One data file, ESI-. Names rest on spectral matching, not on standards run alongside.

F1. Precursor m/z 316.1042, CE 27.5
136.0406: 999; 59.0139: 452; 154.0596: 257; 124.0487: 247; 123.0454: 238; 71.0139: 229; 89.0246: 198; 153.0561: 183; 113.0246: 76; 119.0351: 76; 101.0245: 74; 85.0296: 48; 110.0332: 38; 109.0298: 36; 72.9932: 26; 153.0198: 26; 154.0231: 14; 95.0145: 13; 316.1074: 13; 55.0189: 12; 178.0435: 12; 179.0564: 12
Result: Likely formula C13H19NO8 ([M-H]-, ion C13H18NO8-).
Candidates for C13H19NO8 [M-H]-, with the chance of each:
- 16% OCC1OC(ONCc2ccc(O)cc2O)C(O)C(O)C1O
- 84% something else
Annotated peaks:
- 316.1074 C13H18NO8- (precursor)
- 153.0561 C8H9O3-
- 136.0406 C7H6NO2-
- 123.0454 C7H7O2-
- 119.0351 C4H7O4-
- 113.0246 C5H5O3-
- 101.0245 C4H5O3-
- 89.0246 C3H5O3-
- 85.0296 C4H5O2-
- 71.0139 C3H3O2-
- 59.0139 C2H3O2-

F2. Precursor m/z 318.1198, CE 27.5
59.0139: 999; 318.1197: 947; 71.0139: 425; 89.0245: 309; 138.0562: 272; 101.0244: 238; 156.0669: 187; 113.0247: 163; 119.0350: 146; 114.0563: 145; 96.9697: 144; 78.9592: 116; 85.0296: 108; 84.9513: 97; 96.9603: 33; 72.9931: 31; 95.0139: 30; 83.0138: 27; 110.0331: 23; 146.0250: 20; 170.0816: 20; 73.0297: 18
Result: Likely formula C13H21NO8 ([M-H]-, ion C13H20NO8-).
Annotated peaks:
- 318.1197 C13H20NO8- (precursor)
- 156.0669 C7H10NO3-
- 138.0562 C7H8NO2-
- 119.0350 C4H7O4-
- 114.0563 C5H8NO2-
- 113.0247 C5H5O3-
- 101.0244 C4H5O3-
- 89.0245 C3H5O3-
- 85.0296 C4H5O2-
- 71.0139 C3H3O2-
- 59.0139 C2H3O2-

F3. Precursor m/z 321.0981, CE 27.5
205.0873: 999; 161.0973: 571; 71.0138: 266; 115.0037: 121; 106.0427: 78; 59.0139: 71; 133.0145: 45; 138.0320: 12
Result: Likely formula C16H18O7 ([M-H]-, ion C16H17O7-).
Candidates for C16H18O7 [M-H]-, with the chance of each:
- 21% CC(C)=CCc1cc(C(=O)OC(CC(=O)O)C(=O)O)ccc1O (in silico)
- 79% something else
Annotated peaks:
- 205.0873 C12H13O3-
- 161.0973 C11H13O-
- 133.0145 C4H5O5-
- 115.0037 C4H3O4-
- 71.0138 C3H3O2-
- 59.0139 C2H3O2-

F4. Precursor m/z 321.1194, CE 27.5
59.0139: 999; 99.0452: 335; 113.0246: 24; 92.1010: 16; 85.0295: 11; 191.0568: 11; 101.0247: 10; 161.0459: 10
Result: The ion is C13H21O9-.
Annotated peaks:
- 99.0452 C5H7O2-
- 59.0139 C2H3O2-

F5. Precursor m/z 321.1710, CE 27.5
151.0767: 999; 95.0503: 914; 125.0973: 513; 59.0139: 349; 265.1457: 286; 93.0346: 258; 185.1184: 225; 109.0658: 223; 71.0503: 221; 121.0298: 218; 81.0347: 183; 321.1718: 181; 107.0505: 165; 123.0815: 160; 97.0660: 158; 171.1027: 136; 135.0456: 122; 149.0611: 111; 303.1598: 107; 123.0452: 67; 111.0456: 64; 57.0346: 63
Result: Likely formula C18H26O5 ([M-H]-, ion C18H25O5-).
Annotated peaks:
- 321.1718 C18H25O5- (precursor)
- 303.1598 C18H23O4- loss of H2O
- 265.1457 C15H21O4- loss of C3H4O
- 185.1184 C10H17O3-
- 171.1027 C9H15O3-
- 151.0767 C9H11O2-
- 149.0611 C9H9O2-
- 135.0456 C8H7O2-
- 125.0973 C8H13O-
- 123.0815 C8H11O-
- 123.0452 C7H7O2-
- 121.0298 C7H5O2-
- 111.0456 C6H7O2-
- 109.0658 C7H9O-
- 107.0505 C7H7O-
- 97.0660 C6H9O-
- 95.0503 C6H7O-
- 93.0346 C6H5O-
- 81.0347 C5H5O-
- 71.0503 C4H7O-
- 59.0139 C2H3O2-
- 57.0346 C3H5O-

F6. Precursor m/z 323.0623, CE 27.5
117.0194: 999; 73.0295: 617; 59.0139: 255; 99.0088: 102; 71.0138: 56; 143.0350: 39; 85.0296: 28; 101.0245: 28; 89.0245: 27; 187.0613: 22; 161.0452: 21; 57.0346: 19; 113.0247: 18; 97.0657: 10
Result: Likely formula C11H16O11 ([M-H]-, ion C11H15O11-).
Annotated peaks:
- 117.0194 C4H5O4-
- 99.0088 C4H3O3-
- 73.0295 C3H5O2-
- 71.0138 C3H3O2-
- 59.0139 C2H3O2-

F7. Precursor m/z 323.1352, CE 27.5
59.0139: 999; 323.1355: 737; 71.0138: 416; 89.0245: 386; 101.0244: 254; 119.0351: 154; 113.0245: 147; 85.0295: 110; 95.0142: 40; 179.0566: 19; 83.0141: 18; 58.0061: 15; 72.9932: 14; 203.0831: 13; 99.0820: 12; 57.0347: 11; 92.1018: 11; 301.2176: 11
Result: Likely formula C13H24O9 ([M-H]-, ion C13H23O9-).
Annotated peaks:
- 323.1355 C13H23O9- (precursor)
- 119.0351 C4H7O4-
- 113.0245 C5H5O3-
- 101.0244 C4H5O3-
- 95.0142 C5H3O2-
- 89.0245 C3H5O3-
- 85.0295 C4H5O2-
- 71.0138 C3H3O2-
- 59.0139 C2H3O2-

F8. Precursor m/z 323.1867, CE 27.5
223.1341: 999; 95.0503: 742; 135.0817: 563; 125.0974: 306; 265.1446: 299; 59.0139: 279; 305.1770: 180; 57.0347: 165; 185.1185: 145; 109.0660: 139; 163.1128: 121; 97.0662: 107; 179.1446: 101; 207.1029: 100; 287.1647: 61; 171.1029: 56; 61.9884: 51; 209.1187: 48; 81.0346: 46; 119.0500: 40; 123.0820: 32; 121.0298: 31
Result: Likely formula C18H28O5 ([M-H]-, ion C18H27O5-).
Annotated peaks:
- 305.1770 C18H25O4- loss of H2O
- 287.1647 C18H23O3- loss of 2 H2O
- 265.1446 C15H21O4- loss of C3H6O
- 223.1341 C13H19O3-
- 209.1187 C12H17O3-
- 207.1029 C12H15O3-
- 185.1185 C10H17O3-
- 179.1446 C12H19O-
- 171.1029 C9H15O3-
- 163.1128 C11H15O-
- 135.0817 C9H11O-
- 125.0974 C8H13O-
- 119.0500 C8H7O-
- 109.0660 C7H9O-
- 97.0662 C6H9O-
- 95.0503 C6H7O-
- 81.0346 C5H5O-
- 59.0139 C2H3O2-
- 57.0347 C3H5O-

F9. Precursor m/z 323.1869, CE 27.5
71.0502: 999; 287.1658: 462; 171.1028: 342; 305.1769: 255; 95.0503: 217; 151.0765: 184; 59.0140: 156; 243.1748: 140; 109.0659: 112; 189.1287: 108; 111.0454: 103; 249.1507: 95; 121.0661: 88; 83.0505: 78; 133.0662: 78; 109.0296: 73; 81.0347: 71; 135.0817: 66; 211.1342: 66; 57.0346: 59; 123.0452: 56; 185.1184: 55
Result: Likely formula C18H28O5 ([M-H]-, ion C18H27O5-).
Candidates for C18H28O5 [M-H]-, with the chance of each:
- 11% CCC(=O)C=CC1C(O)CC(=O)C1CCCCCCCC(=O)O (in silico)
- 89% something else
Annotated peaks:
- 305.1769 C18H25O4- loss of H2O
- 287.1658 C18H23O3- loss of 2 H2O
- 249.1507 C15H21O3- loss of C3H6O2
- 243.1748 C17H23O- loss of CH4O4
- 211.1342 C12H19O3-
- 189.1287 C13H17O-
- 185.1184 C10H17O3-
- 171.1028 C9H15O3-
- 151.0765 C9H11O2-
- 135.0817 C9H11O-
- 133.0662 C9H9O-
- 123.0452 C7H7O2-
- 121.0661 C8H9O-
- 111.0454 C6H7O2-
- 109.0659 C7H9O-
- 109.0296 C6H5O2-
- 95.0503 C6H7O-
- 83.0505 C5H7O-
- 81.0347 C5H5O-
- 71.0502 C4H7O-
- 59.0140 C2H3O2-
- 57.0346 C3H5O-

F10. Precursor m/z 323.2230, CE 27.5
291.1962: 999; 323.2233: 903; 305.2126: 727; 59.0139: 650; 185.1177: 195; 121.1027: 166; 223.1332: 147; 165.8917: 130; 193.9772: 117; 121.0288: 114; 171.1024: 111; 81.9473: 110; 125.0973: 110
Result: Likely formula C19H32O4 ([M-H]-, ion C19H31O4-).
Annotated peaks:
- 323.2233 C19H31O4- (precursor)
- 305.2126 C19H29O3- loss of H2O
- 291.1962 C18H27O3- loss of CH4O
- 185.1177 C10H17O3-
- 171.1024 C9H15O3-
- 125.0973 C8H13O-
- 121.1027 C9H13-
- 121.0288 C7H5O2-
- 59.0139 C2H3O2-

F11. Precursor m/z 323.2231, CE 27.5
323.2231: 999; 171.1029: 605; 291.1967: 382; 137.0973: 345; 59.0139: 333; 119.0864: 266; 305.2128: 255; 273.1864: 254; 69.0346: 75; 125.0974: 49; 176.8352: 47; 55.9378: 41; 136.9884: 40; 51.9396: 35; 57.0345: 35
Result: Likely formula C19H32O4 ([M-H]-, ion C19H31O4-).
Annotated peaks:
- 323.2231 C19H31O4- (precursor)
- 305.2128 C19H29O3- loss of H2O
- 291.1967 C18H27O3- loss of CH4O
- 273.1864 C18H25O2- loss of CH6O2
- 171.1029 C9H15O3-
- 137.0973 C9H13O-
- 125.0974 C8H13O-
- 119.0864 C9H11-
- 69.0346 C4H5O-
- 59.0139 C2H3O2-
- 57.0345 C3H5O-

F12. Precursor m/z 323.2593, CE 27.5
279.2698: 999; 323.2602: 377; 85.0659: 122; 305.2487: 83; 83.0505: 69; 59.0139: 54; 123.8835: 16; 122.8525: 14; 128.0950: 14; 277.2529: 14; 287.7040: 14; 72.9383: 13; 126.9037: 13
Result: Likely formula C20H36O3 ([M-H]-, ion C20H35O3-).
Annotated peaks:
- 323.2602 C20H35O3- (precursor)
- 305.2487 C20H33O2- loss of H2O
- 279.2698 C19H35O- loss of CO2
- 85.0659 C5H9O-
- 83.0505 C5H7O-
- 59.0139 C2H3O2-

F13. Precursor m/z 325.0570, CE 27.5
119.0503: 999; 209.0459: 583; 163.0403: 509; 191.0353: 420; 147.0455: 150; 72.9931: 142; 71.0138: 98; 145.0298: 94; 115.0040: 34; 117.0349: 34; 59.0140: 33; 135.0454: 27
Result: Likely formula C14H14O9 ([M-H]-, ion C14H13O9-).
Annotated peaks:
- 209.0459 C10H9O5-
- 191.0353 C10H7O4-
- 163.0403 C9H7O3-
- 147.0455 C9H7O2-
- 145.0298 C9H5O2-
- 119.0503 C8H7O-
- 72.9931 C2HO3-
- 71.0138 C3H3O2-

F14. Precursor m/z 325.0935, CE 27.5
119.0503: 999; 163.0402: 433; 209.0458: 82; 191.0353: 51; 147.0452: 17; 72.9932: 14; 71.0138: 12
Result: Likely formula C15H18O8 ([M-H]-, ion C15H17O8-).
Candidates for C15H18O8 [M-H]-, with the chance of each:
- 25% O=C(O)C(=Cc1ccccc1)OC1OC(CO)C(O)C(O)C1O
- 3% C=C(C(=O)O)c1ccc(OC2OC(CO)C(O)C(O)C2O)cc1
- 72% something else
Annotated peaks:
- 209.0458 C10H9O5-
- 191.0353 C10H7O4-
- 163.0402 C9H7O3-
- 119.0503 C8H7O-

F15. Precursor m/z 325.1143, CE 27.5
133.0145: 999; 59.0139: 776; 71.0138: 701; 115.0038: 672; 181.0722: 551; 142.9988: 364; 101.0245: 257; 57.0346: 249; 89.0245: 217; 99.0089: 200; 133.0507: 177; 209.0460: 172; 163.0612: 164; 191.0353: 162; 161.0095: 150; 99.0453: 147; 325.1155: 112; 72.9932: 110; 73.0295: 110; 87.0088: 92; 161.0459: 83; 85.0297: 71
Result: Likely formula C12H22O10 ([M-H]-, ion C12H21O10-).
Annotated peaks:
- 325.1155 C12H21O10- (precursor)
- 209.0460 C10H9O5-
- 191.0353 C10H7O4-
- 181.0722 C6H13O6-
- 163.0612 C6H11O5-
- 161.0459 C6H9O5-
- 161.0095 C5H5O6-
- 142.9988 C5H3O5-
- 133.0507 C5H9O4-
- 133.0145 C4H5O5-
- 115.0038 C4H3O4-
- 101.0245 C4H5O3-
- 99.0453 C5H7O2-
- 99.0089 C4H3O3-
- 89.0245 C3H5O3-
- 87.0088 C3H3O3-
- 85.0297 C4H5O2-
- 73.0295 C3H5O2-
- 72.9932 C2HO3-
- 71.0138 C3H3O2-
- 59.0139 C2H3O2-
- 57.0346 C3H5O-

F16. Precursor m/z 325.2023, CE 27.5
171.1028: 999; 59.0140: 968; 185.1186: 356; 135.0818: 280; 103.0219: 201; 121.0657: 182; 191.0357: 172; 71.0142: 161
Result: Ion formula probably C18H29O5-.
Annotated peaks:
- 185.1186 C10H17O3-
- 171.1028 C9H15O3-
- 135.0818 C9H11O-
- 121.0657 C8H9O-
- 71.0142 C3H3O2-
- 59.0140 C2H3O2-

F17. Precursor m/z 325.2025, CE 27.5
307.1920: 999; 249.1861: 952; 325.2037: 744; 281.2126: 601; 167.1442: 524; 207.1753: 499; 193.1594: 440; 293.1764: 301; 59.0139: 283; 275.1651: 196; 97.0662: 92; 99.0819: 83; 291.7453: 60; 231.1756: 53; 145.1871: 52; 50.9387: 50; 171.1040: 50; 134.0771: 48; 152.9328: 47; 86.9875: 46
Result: Likely formula C18H30O5 ([M-H]-, ion C18H29O5-).
Candidates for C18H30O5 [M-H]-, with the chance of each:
- 26% COC(=O)CCCCCCCCCCC1(O)OC(=O)C(C)=C1C
- 8% 11-(2-methoxy-3,4-dimethyl-5-oxofuran-2-yl)undecanoic acid, COC1(CCCCCCCCCCC(=O)O)OC(=O)C(C)=C1C
- 66% something else
Annotated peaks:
- 325.2037 C18H29O5- (precursor)
- 307.1920 C18H27O4- loss of H2O
- 293.1764 C17H25O4- loss of CH4O
- 281.2126 C17H29O3- loss of CO2
- 275.1651 C17H23O3- loss of CH6O2
- 249.1861 C16H25O2- loss of C2H4O3
- 231.1756 C16H23O- loss of C2H6O4
- 207.1753 C14H23O-
- 193.1594 C13H21O-
- 167.1442 C11H19O-
- 99.0819 C6H11O-
- 97.0662 C6H9O-
- 59.0139 C2H3O2-

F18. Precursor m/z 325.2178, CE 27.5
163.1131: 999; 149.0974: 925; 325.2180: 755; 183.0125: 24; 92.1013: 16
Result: Likely formula C22H30O2 ([M-H]-, ion C22H29O2-).
Candidates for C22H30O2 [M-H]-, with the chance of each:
- 19% Cc1cc(Cc2cc(C)cc(C(C)(C)C)c2O)c(O)c(C(C)C)c1
- 5% Cc1cc(Cc2cccc(C(C)(C)C)c2O)c(O)c(C(C)(C)C)c1
- 4% Cc1cc(Cc2cc(C(C)(C)C)ccc2O)c(O)c(C(C)(C)C)c1
- 3% Cc1cc(O)c(C(C)C)cc1Cc1cc(C(C)(C)C)c(O)cc1C
- 3% Cc1cc(C(C)(C)C)cc(Cc2cc(C(C)(C)C)ccc2O)c1O (in silico)
- 66% something else
Annotated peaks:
- 325.2180 C22H29O2- (precursor)
- 163.1131 C11H15O-
- 149.0974 C10H13O-

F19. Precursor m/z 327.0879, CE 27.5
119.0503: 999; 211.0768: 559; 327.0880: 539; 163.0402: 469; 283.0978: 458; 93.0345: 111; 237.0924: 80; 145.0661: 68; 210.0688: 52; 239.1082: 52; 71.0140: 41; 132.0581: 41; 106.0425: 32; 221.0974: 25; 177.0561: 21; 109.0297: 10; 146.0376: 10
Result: The ion is C18H15O6-.
Annotated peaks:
- 327.0880 C18H15O6- (precursor)
- 283.0978 C17H15O4- loss of CO2
- 239.1082 C16H15O2- loss of C2O4
- 237.0924 C16H13O2- loss of C2H2O4
- 211.0768 C14H11O2-
- 163.0402 C9H7O3-
- 145.0661 C10H9O-
- 119.0503 C8H7O-
- 93.0345 C6H5O-
- 71.0140 C3H3O2-

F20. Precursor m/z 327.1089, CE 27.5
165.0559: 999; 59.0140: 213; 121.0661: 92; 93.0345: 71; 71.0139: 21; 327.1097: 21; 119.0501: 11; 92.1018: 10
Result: Likely formula C15H20O8 ([M-H]-, ion C15H19O8-).
Annotated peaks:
- 327.1097 C15H19O8- (precursor)
- 165.0559 C9H9O3-
- 121.0661 C8H9O-
- 93.0345 C6H5O-
- 59.0140 C2H3O2-

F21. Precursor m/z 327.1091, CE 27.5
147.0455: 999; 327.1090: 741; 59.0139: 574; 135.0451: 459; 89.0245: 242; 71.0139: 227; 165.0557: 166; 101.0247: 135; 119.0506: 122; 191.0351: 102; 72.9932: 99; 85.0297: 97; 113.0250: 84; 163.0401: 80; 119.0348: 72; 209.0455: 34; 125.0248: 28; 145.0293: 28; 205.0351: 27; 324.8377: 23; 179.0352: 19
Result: Likely formula C15H20O8 ([M-H]-, ion C15H19O8-).
Candidates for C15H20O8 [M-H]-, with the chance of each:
- 22% O=C(O)C(Cc1ccccc1)OC1OC(CO)C(O)C(O)C1O (in silico)
- 78% something else
Annotated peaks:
- 327.1090 C15H19O8- (precursor)
- 191.0351 C10H7O4-
- 165.0557 C9H9O3-
- 163.0401 C9H7O3-
- 147.0455 C9H7O2-
- 135.0451 C8H7O2-
- 119.0506 C8H7O-
- 119.0348 C4H7O4-
- 113.0250 C5H5O3-
- 101.0247 C4H5O3-
- 89.0245 C3H5O3-
- 85.0297 C4H5O2-
- 72.9932 C2HO3-
- 71.0139 C3H3O2-
- 59.0139 C2H3O2-

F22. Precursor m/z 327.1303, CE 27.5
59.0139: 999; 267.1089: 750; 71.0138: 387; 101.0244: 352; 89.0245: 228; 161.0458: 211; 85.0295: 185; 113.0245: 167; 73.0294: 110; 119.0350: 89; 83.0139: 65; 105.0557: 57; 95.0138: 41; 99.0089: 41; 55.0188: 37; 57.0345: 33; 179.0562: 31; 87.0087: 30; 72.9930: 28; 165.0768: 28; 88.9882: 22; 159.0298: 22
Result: The ion is C12H23O10-.
Annotated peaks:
- 267.1089 C10H19O8- loss of C2H4O2
- 161.0458 C6H9O5-
- 119.0350 C4H7O4-
- 113.0245 C5H5O3-
- 105.0557 C4H9O3-
- 101.0244 C4H5O3-
- 99.0089 C4H3O3-
- 95.0138 C5H3O2-
- 89.0245 C3H5O3-
- 85.0295 C4H5O2-
- 83.0139 C4H3O2-
- 73.0294 C3H5O2-
- 71.0138 C3H3O2-
- 59.0139 C2H3O2-

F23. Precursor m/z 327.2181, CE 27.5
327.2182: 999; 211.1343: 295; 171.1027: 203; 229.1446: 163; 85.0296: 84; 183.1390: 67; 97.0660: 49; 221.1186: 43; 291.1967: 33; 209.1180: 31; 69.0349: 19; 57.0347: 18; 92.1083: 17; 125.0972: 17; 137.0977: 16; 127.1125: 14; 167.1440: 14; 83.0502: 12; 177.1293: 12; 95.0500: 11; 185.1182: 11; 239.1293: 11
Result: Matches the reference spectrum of FA 18:2;O3: C18H32O5, ion [M-H]-. The places of the oxygens and of any double bond are not determined.
Annotated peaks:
- 327.2182 C18H31O5- (precursor)
- 291.1967 C18H27O3- loss of 2 H2O
- 239.1293 C13H19O4- loss of C5H12O
- 229.1446 C12H21O4- loss of C6H10O
- 211.1343 C12H19O3-
- 209.1180 C12H17O3-
- 185.1182 C10H17O3-
- 183.1390 C11H19O2-
- 177.1293 C12H17O-
- 171.1027 C9H15O3-
- 167.1440 C11H19O-
- 137.0977 C9H13O-
- 127.1125 C8H15O-
- 125.0972 C8H13O-
- 97.0660 C6H9O-
- 85.0296 C4H5O2-

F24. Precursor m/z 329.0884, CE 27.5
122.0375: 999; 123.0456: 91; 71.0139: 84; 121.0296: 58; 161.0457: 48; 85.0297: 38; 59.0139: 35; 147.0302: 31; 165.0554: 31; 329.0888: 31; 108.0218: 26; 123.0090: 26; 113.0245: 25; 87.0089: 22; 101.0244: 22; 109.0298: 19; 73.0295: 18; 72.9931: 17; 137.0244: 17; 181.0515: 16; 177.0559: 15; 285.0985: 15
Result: Likely formula C14H18O9 ([M-H]-, ion C14H17O9-). Class: Organooxygen compounds.
Annotated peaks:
- 329.0888 C14H17O9- (precursor)
- 161.0457 C6H9O5-
- 123.0456 C7H7O2-
- 122.0375 C7H6O2-•
- 121.0296 C7H5O2-
- 71.0139 C3H3O2-

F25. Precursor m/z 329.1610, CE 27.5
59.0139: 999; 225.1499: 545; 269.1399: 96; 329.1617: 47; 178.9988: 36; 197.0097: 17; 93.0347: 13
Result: Likely formula C16H26O7 ([M-H]-, ion C16H25O7-).
Annotated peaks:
- 329.1617 C16H25O7- (precursor)
- 269.1399 C14H21O5- loss of C2H4O2
- 225.1499 C13H21O3-
- 59.0139 C2H3O2-

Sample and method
Organism listed for the study: Prunus persica
MS platform: Q Exactive
Title: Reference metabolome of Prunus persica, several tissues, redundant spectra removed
